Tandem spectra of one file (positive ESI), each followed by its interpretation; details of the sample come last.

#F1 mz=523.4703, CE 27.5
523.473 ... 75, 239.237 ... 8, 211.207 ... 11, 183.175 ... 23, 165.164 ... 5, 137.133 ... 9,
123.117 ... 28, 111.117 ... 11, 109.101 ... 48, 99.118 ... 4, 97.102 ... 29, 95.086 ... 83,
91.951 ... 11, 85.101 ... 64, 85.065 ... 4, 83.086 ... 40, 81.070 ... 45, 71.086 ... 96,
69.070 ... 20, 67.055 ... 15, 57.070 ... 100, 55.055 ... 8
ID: C33H63O4+; most likely C33H64O5 as [M+H-H2O]+. No structure assigned. Likely class: Glycerolipids. Confidence 0.94. It comes off at 1177 s.
Peak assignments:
- m/z 523.473 C33H63O4+ (precursor)
- m/z 239.237 C16H31O+
- m/z 211.207 C14H27O+
- m/z 183.175 C12H23O+
- m/z 165.164 C12H21+
- m/z 137.133 C10H17+
- m/z 123.117 C9H15+
- m/z 111.117 C8H15+
- m/z 109.101 C8H13+
- m/z 99.118 C7H15+
- m/z 97.102 C7H13+
- m/z 95.086 C7H11+
- m/z 85.101 C6H13+
- m/z 83.086 C6H11+
- m/z 81.070 C6H9+
- m/z 71.086 C5H11+
- m/z 69.070 C5H9+
- m/z 67.055 C5H7+
- m/z 57.070 C4H9+
- m/z 55.055 C4H7+

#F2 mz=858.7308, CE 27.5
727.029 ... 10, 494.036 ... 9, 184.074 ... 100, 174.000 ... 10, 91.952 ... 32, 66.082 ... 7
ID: [M+H]+ of PC O-42:1, C50H100NO7P (rule-based lipid annotation). It comes off at 1166 s.
Peak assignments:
- m/z 184.074 C5H15NO4P+

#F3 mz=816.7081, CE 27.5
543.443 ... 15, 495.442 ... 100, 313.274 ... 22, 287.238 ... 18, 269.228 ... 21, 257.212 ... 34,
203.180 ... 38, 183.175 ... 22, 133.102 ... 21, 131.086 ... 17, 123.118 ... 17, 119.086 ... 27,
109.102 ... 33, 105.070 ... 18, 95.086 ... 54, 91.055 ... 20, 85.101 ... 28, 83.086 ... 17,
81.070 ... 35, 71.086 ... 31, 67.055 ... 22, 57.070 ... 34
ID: [M+NH4]+ of TG 48:4, C51H90O6 (rule-based lipid annotation). It comes off at 1167 s.
Peak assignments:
- m/z 543.443 C35H59O4+
- m/z 495.442 C31H59O4+
- m/z 313.274 C19H37O3+
- m/z 287.238 C20H31O+
- m/z 269.228 C20H29+
- m/z 257.212 C15H29O3+
- m/z 203.180 C15H23+
- m/z 183.175 C12H23O+
- m/z 133.102 C10H13+
- m/z 131.086 C10H11+
- m/z 123.118 C9H15+
- m/z 119.086 C9H11+
- m/z 109.102 C8H13+
- m/z 105.070 C8H9+
- m/z 95.086 C7H11+
- m/z 91.055 C7H7+
- m/z 85.101 C6H13+
- m/z 83.086 C6H11+
- m/z 81.070 C6H9+
- m/z 71.086 C5H11+
- m/z 67.055 C5H7+
- m/z 57.070 C4H9+

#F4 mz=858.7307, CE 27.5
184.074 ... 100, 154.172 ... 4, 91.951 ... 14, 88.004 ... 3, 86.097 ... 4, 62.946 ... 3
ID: ether phosphatidylcholine; PC O-42:1; C50H100NO7P; [M+H]+. It comes off at 1138 s.
Peak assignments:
- m/z 184.074 C5H15NO4P+
- m/z 86.097 C5H12N+

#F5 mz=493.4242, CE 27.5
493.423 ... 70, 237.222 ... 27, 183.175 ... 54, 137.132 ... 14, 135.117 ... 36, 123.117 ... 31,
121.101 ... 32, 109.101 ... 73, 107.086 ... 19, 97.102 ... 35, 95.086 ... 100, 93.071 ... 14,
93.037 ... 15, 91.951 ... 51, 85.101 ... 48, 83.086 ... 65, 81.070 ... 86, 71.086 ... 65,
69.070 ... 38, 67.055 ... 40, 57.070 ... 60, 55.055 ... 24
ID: Ion formula probably C31H57O4+. It comes off at 1168 s.
Peak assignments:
- m/z 493.423 C31H57O4+ (precursor)
- m/z 237.222 C16H29O+
- m/z 183.175 C12H23O+
- m/z 137.132 C10H17+
- m/z 135.117 C10H15+
- m/z 123.117 C9H15+
- m/z 121.101 C9H13+
- m/z 109.101 C8H13+
- m/z 107.086 C8H11+
- m/z 97.102 C7H13+
- m/z 95.086 C7H11+
- m/z 93.071 C7H9+
- m/z 85.101 C6H13+
- m/z 83.086 C6H11+
- m/z 81.070 C6H9+
- m/z 71.086 C5H11+
- m/z 69.070 C5H9+
- m/z 67.055 C5H7+
- m/z 57.070 C4H9+
- m/z 55.055 C4H7+

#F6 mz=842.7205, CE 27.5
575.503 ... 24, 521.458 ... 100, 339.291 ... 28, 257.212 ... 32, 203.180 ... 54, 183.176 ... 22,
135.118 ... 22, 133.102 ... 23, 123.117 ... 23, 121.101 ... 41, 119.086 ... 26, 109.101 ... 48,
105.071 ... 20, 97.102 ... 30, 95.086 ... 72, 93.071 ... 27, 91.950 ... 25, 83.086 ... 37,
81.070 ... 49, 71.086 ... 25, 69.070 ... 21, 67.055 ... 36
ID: [M+NH4]+ of TG 50:5, C53H92O6 (rule-based lipid annotation). It comes off at 1171 s.
Peak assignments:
- m/z 575.503 C37H67O4+
- m/z 521.458 C33H61O4+
- m/z 339.291 C21H39O3+
- m/z 257.212 C15H29O3+
- m/z 203.180 C15H23+
- m/z 183.176 C12H23O+
- m/z 135.118 C10H15+
- m/z 133.102 C10H13+
- m/z 123.117 C9H15+
- m/z 121.101 C9H13+
- m/z 119.086 C9H11+
- m/z 109.101 C8H13+
- m/z 105.071 C8H9+
- m/z 97.102 C7H13+
- m/z 95.086 C7H11+
- m/z 93.071 C7H9+
- m/z 83.086 C6H11+
- m/z 81.070 C6H9+
- m/z 71.086 C5H11+
- m/z 69.070 C5H9+
- m/z 67.055 C5H7+

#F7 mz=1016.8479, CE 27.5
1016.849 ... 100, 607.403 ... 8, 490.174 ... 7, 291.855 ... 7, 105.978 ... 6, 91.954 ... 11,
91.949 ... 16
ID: Unknown. It comes off at 1163 s.

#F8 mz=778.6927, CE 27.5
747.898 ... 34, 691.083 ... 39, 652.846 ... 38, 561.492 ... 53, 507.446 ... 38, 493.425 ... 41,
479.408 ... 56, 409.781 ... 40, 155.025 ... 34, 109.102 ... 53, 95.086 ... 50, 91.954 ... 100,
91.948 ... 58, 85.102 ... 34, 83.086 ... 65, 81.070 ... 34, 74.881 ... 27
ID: [M+NH4]+ of TG 45:2, C48H88O6 (rule-based lipid annotation). It comes off at 1150 s.
Peak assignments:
- m/z 561.492 C36H65O4+
- m/z 507.446 C32H59O4+
- m/z 493.425 C31H57O4+
- m/z 479.408 C30H55O4+
- m/z 109.102 C8H13+
- m/z 95.086 C7H11+
- m/z 85.102 C6H13+
- m/z 83.086 C6H11+
- m/z 81.070 C6H9+

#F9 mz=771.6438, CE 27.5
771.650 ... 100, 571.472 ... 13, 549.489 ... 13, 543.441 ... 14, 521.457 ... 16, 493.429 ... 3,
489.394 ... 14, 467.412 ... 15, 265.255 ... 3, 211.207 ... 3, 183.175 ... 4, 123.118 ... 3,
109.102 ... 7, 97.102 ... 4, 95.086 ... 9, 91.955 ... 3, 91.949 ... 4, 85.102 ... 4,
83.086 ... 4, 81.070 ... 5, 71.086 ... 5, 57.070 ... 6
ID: C47H88NaO6+; most likely C47H88O6 as [M+Na]+. No structure assigned. Likely class: Glycerolipids. Confidence 0.97. It comes off at 1174 s.
Peak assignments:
- m/z 771.650 C47H88NaO6+ (precursor)
- m/z 571.472 C35H64NaO4+
- m/z 543.441 C33H60NaO4+
- m/z 493.429 C31H57O4+
- m/z 265.255 C18H33O+
- m/z 211.207 C14H27O+
- m/z 183.175 C12H23O+
- m/z 123.118 C9H15+
- m/z 109.102 C8H13+
- m/z 97.102 C7H13+
- m/z 95.086 C7H11+
- m/z 85.102 C6H13+
- m/z 83.086 C6H11+
- m/z 81.070 C6H9+
- m/z 71.086 C5H11+
- m/z 57.070 C4H9+

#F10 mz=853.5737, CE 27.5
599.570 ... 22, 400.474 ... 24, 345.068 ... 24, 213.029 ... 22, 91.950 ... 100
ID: No confident match or formula. It comes off at 1124 s.

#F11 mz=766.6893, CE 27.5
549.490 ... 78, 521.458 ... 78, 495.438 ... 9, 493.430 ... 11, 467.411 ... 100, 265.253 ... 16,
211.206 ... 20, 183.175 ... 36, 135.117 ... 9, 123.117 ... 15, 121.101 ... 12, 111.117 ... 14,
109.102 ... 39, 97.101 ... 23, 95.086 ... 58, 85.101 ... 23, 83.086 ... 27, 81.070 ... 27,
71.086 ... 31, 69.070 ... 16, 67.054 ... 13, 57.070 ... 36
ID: [M+NH4]+ of TG 44:1, C47H88O6 (rule-based lipid annotation). Only the total of carbons and double bonds is known. It comes off at 1172 s.
Peak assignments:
- m/z 549.490 C35H65O4+
- m/z 521.458 C33H61O4+
- m/z 493.430 C31H57O4+
- m/z 467.411 C29H55O4+
- m/z 265.253 C18H33O+
- m/z 211.206 C14H27O+
- m/z 183.175 C12H23O+
- m/z 135.117 C10H15+
- m/z 123.117 C9H15+
- m/z 121.101 C9H13+
- m/z 111.117 C8H15+
- m/z 109.102 C8H13+
- m/z 97.101 C7H13+
- m/z 95.086 C7H11+
- m/z 85.101 C6H13+
- m/z 83.086 C6H11+
- m/z 81.070 C6H9+
- m/z 71.086 C5H11+
- m/z 69.070 C5H9+
- m/z 67.054 C5H7+
- m/z 57.070 C4H9+

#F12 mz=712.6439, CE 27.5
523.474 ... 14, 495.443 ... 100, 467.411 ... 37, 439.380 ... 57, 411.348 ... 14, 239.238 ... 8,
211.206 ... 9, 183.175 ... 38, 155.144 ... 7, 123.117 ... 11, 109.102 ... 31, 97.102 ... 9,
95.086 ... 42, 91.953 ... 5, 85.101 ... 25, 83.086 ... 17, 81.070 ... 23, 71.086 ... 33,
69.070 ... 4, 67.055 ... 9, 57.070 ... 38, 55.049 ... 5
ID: triacylglycerol; TG 40:0; C43H82O6; [M+NH4]+. Sum composition; the individual chains are not resolved. It comes off at 1130 s.
Peak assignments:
- m/z 523.474 C33H63O4+ loss of C10H23NO2
- m/z 495.443 C31H59O4+
- m/z 467.411 C29H55O4+
- m/z 439.380 C27H51O4+
- m/z 411.348 C25H47O4+
- m/z 239.238 C16H31O+
- m/z 211.206 C14H27O+
- m/z 183.175 C12H23O+
- m/z 155.144 C10H19O+
- m/z 123.117 C9H15+
- m/z 109.102 C8H13+
- m/z 97.102 C7H13+
- m/z 95.086 C7H11+
- m/z 85.101 C6H13+
- m/z 83.086 C6H11+
- m/z 81.070 C6H9+
- m/z 71.086 C5H11+
- m/z 69.070 C5H9+
- m/z 67.055 C5H7+
- m/z 57.070 C4H9+

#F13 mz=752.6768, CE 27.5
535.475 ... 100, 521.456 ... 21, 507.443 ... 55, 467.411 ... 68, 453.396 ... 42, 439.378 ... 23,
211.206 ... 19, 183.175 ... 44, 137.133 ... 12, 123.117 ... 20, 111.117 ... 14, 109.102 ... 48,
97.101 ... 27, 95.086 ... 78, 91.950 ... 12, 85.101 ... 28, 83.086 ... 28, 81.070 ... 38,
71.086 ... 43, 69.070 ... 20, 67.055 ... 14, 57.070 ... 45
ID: Lipid: TG 43:1 (C46H86O6, [M+NH4]+). Sum composition; the individual chains are not resolved. It comes off at 1146 s.
Peak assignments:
- m/z 535.475 C34H63O4+
- m/z 521.456 C33H61O4+
- m/z 507.443 C32H59O4+
- m/z 467.411 C29H55O4+
- m/z 453.396 C28H53O4+
- m/z 439.378 C27H51O4+
- m/z 211.206 C14H27O+
- m/z 183.175 C12H23O+
- m/z 137.133 C10H17+
- m/z 123.117 C9H15+
- m/z 111.117 C8H15+
- m/z 109.102 C8H13+
- m/z 97.101 C7H13+
- m/z 95.086 C7H11+
- m/z 85.101 C6H13+
- m/z 83.086 C6H11+
- m/z 81.070 C6H9+
- m/z 71.086 C5H11+
- m/z 69.070 C5H9+
- m/z 67.055 C5H7+
- m/z 57.070 C4H9+

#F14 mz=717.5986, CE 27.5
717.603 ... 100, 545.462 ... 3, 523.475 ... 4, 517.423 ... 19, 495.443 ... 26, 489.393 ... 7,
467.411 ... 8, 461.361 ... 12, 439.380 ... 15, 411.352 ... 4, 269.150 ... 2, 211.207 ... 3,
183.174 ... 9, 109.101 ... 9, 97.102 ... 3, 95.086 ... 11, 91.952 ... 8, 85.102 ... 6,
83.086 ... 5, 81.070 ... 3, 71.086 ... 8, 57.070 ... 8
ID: C43H82NaO6+; most likely C43H82O6 as [M+Na]+. No structure assigned. Likely class: Glycerolipids. Confidence 0.98. It comes off at 1130 s.
Peak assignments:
- m/z 717.603 C43H82NaO6+ (precursor)
- m/z 517.423 C31H58NaO4+
- m/z 489.393 C29H54NaO4+
- m/z 461.361 C27H50NaO4+
- m/z 411.352 C25H47O4+
- m/z 211.207 C14H27O+
- m/z 183.174 C12H23O+
- m/z 109.101 C8H13+
- m/z 97.102 C7H13+
- m/z 95.086 C7H11+
- m/z 85.102 C6H13+
- m/z 83.086 C6H11+
- m/z 81.070 C6H9+
- m/z 71.086 C5H11+
- m/z 57.070 C4H9+

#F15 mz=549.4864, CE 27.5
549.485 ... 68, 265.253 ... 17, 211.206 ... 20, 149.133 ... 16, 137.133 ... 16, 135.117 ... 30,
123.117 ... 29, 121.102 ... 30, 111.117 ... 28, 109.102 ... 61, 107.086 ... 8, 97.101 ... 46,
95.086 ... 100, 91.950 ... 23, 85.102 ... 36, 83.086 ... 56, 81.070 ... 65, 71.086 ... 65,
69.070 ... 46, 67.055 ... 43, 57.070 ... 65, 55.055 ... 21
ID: C35H65O4+; most likely C35H66O5 as [M+H-H2O]+. No structure assigned. Likely class: Glycerolipids. Confidence 0.96. It comes off at 1123 s.
Peak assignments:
- m/z 549.485 C35H65O4+ (precursor)
- m/z 265.253 C18H33O+
- m/z 211.206 C14H27O+
- m/z 149.133 C11H17+
- m/z 137.133 C10H17+
- m/z 135.117 C10H15+
- m/z 123.117 C9H15+
- m/z 121.102 C9H13+
- m/z 111.117 C8H15+
- m/z 109.102 C8H13+
- m/z 107.086 C8H11+
- m/z 97.101 C7H13+
- m/z 95.086 C7H11+
- m/z 85.102 C6H13+
- m/z 83.086 C6H11+
- m/z 81.070 C6H9+
- m/z 71.086 C5H11+
- m/z 69.070 C5H9+
- m/z 67.055 C5H7+
- m/z 57.070 C4H9+
- m/z 55.055 C4H7+

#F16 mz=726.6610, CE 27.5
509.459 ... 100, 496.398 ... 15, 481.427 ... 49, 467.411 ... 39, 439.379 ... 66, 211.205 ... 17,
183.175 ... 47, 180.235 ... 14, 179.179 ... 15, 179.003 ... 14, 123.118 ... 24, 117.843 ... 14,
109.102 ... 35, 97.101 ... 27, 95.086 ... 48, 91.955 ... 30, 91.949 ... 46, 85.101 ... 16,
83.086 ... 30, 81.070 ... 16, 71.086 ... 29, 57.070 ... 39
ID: Level 3: TG 41:0 | C44H84O6 | [M+NH4]+. It comes off at 1138 s.
Peak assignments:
- m/z 509.459 C32H61O4+
- m/z 481.427 C30H57O4+
- m/z 467.411 C29H55O4+
- m/z 439.379 C27H51O4+
- m/z 211.205 C14H27O+
- m/z 183.175 C12H23O+
- m/z 179.179 C13H23+
- m/z 123.118 C9H15+
- m/z 109.102 C8H13+
- m/z 97.101 C7H13+
- m/z 95.086 C7H11+
- m/z 85.101 C6H13+
- m/z 83.086 C6H11+
- m/z 81.070 C6H9+
- m/z 71.086 C5H11+
- m/z 57.070 C4H9+

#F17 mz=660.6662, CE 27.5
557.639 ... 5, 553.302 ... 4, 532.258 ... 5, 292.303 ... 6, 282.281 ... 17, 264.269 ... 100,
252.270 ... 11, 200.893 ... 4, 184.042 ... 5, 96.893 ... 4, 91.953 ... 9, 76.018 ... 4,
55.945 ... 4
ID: ceramide; Cer 18:1;O2/26:0; C44H87NO3; [M+H-H2O]+. It comes off at 1141 s.
Peak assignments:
- m/z 292.303 C20H38N+
- m/z 282.281 C18H36NO+
- m/z 264.269 C18H34N+
- m/z 252.270 C17H34N+

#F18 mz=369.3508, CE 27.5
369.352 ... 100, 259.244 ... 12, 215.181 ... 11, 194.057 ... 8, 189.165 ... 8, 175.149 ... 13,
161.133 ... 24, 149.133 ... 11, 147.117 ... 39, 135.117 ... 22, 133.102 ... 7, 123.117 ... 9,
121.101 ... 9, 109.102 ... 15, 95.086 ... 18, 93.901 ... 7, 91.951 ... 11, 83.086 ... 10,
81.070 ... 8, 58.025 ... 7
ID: Composition C27H45+; not identified further. Likely class: Steroids and steroid derivatives. Possibly formed in the source. Confidence 1.00. It comes off at 1132 s.
Peak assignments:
- m/z 369.352 C27H45+ (precursor)
- m/z 259.244 C19H31+ loss of C8H14
- m/z 215.181 C16H23+ loss of C11H22
- m/z 189.165 C14H21+ loss of C13H24
- m/z 175.149 C13H19+ loss of C14H26
- m/z 161.133 C12H17+
- m/z 149.133 C11H17+
- m/z 147.117 C11H15+
- m/z 135.117 C10H15+
- m/z 133.102 C10H13+
- m/z 123.117 C9H15+
- m/z 121.101 C9H13+
- m/z 109.102 C8H13+
- m/z 95.086 C7H11+
- m/z 83.086 C6H11+
- m/z 81.070 C6H9+

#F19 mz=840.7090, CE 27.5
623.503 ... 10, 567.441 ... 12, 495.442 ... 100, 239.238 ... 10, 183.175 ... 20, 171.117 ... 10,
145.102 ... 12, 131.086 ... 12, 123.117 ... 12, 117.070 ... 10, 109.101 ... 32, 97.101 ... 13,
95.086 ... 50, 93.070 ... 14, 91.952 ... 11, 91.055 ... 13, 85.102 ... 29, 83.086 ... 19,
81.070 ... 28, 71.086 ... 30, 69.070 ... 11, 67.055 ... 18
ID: Lipid: TG 50:6 (C53H90O6, [M+NH4]+). Only the total of carbons and double bonds is known. It comes off at 1150 s.
Peak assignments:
- m/z 623.503 C41H67O4+
- m/z 567.441 C37H59O4+
- m/z 495.442 C31H59O4+
- m/z 239.238 C16H31O+
- m/z 183.175 C12H23O+
- m/z 171.117 C13H15+
- m/z 145.102 C11H13+
- m/z 131.086 C10H11+
- m/z 123.117 C9H15+
- m/z 117.070 C9H9+
- m/z 109.101 C8H13+
- m/z 97.101 C7H13+
- m/z 95.086 C7H11+
- m/z 93.070 C7H9+
- m/z 91.055 C7H7+
- m/z 85.102 C6H13+
- m/z 83.086 C6H11+
- m/z 81.070 C6H9+
- m/z 71.086 C5H11+
- m/z 69.070 C5H9+
- m/z 67.055 C5H7+

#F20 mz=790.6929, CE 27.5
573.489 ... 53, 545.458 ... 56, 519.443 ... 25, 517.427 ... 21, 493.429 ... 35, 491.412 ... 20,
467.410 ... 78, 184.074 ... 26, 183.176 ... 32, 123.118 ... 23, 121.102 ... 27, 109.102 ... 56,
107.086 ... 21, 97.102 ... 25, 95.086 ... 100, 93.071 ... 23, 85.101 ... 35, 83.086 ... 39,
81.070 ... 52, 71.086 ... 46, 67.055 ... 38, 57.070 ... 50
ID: [M+NH4]+ of TG 46:3, C49H88O6 (rule-based lipid annotation). Sum composition; the individual chains are not resolved. It comes off at 1142 s.
Peak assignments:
- m/z 573.489 C37H65O4+
- m/z 545.458 C35H61O4+
- m/z 519.443 C33H59O4+
- m/z 517.427 C33H57O4+
- m/z 493.429 C31H57O4+
- m/z 491.412 C31H55O4+
- m/z 467.410 C29H55O4+
- m/z 183.176 C12H23O+
- m/z 123.118 C9H15+
- m/z 121.102 C9H13+
- m/z 109.102 C8H13+
- m/z 107.086 C8H11+
- m/z 97.102 C7H13+
- m/z 95.086 C7H11+
- m/z 93.071 C7H9+
- m/z 85.101 C6H13+
- m/z 83.086 C6H11+
- m/z 81.070 C6H9+
- m/z 71.086 C5H11+
- m/z 67.055 C5H7+
- m/z 57.070 C4H9+

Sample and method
Organism: Mus musculus
Instrument: Thermo Q Exactive Orbitrap
Study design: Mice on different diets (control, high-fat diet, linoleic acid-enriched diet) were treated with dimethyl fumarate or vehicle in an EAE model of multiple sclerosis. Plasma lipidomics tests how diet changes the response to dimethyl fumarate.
Sample metadata: medium: linoleic acid-enriched diet; material: blood plasma; treatment: dimethyl fumarate; diet: LA; chromatography: Reversed phase; Thermo Acclaim C30 (150 x 2.1mm,3um)
Dataset: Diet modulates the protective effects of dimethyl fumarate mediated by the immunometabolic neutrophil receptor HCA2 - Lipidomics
